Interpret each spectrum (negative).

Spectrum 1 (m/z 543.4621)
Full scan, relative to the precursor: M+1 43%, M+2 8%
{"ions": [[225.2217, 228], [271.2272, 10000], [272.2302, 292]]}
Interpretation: Composition C32H63O6-; not identified further. Class: Fatty Acyls. RT 6.5 min. CE 30.

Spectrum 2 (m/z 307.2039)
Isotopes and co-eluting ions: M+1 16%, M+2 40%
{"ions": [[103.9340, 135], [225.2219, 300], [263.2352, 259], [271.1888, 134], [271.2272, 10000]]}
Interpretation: Composition C16H32ClO3-; not identified further. RT 6.5 min. CE 30.
Structure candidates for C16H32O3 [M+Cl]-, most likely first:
- 30% 16-hydroxypalmitic acid, O=C(O)CCCCCCCCCCCCCCCO
- 5% hydroxyhexadecanoate, CCCCCCCCCCCCCCC(O)C(=O)O
- 4% 9-hydroxyhexadecanoic acid, CCCCCCCC(O)CCCCCCCC(=O)O
- 61% something else

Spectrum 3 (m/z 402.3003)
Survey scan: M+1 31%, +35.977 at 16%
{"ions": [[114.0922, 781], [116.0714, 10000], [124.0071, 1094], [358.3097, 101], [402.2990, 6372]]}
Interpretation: Fragment formulas: 116.0714 C5H10NO2-, 114.0922 C6H12NO-. Likely formula C25H41NO3 ([M-H]-, ion C25H40NO3-). RT 6.5 min. CE 30.

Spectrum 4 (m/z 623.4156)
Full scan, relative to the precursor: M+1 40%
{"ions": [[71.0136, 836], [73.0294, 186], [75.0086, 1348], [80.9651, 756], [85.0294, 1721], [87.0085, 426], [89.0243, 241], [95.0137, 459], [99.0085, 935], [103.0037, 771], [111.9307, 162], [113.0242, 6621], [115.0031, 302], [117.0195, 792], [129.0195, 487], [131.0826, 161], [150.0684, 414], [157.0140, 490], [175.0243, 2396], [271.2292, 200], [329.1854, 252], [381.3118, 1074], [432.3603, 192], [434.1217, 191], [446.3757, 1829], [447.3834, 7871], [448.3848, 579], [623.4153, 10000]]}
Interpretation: Composition C35H59O9-; not identified further. Class: Prenol lipids. RT 6.5 min. CE 30.

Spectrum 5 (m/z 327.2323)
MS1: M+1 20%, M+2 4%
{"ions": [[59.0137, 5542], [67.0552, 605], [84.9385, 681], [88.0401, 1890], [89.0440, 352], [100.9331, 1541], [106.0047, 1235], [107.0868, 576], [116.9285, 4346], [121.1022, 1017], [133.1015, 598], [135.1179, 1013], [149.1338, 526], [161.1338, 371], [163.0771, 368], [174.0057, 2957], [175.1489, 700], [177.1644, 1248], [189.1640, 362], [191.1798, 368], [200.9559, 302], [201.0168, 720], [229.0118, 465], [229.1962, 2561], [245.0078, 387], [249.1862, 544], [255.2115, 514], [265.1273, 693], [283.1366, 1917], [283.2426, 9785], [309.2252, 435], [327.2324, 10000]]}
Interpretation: Fragments: 283.2426 C21H31-, 59.0137 C2H3O2-. Composition C22H31O2-; not identified further. May be an in-source fragment. RT 6.5 min. CE 30.

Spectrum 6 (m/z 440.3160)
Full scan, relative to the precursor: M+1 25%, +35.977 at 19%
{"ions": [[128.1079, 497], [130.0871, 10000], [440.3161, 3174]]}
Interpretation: Likely formula C28H43NO3 ([M-H]-, ion C28H42NO3-). RT 6.6 min. CE 30.

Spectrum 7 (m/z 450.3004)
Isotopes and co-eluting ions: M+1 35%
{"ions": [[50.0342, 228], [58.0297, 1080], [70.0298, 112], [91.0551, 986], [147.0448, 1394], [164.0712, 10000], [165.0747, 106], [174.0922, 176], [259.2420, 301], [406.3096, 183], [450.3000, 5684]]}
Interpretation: Assigned ions: 164.0712 C9H10NO2-, 147.0448 C9H7O2-, 58.0297 C2H4NO-. Composition C29H40NO3-; not identified further. RT 6.6 min. CE 30.

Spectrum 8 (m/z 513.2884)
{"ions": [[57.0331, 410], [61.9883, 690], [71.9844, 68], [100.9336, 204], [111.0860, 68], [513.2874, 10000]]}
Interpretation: Unknown. RT 6.6 min. CE 30.

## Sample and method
Source: Mus musculus
Acquired on: Thermo Orbitrap Exploris 120
Preparation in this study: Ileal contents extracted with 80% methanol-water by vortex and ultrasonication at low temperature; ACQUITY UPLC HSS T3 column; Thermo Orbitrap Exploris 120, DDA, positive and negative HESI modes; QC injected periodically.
This injection: extract: 80% methanol-water; strain: C57BL/6J; dose: 0 mg/kg; time: 8 weeks; treatment: saline control (gavage); material: ileal contents
Study: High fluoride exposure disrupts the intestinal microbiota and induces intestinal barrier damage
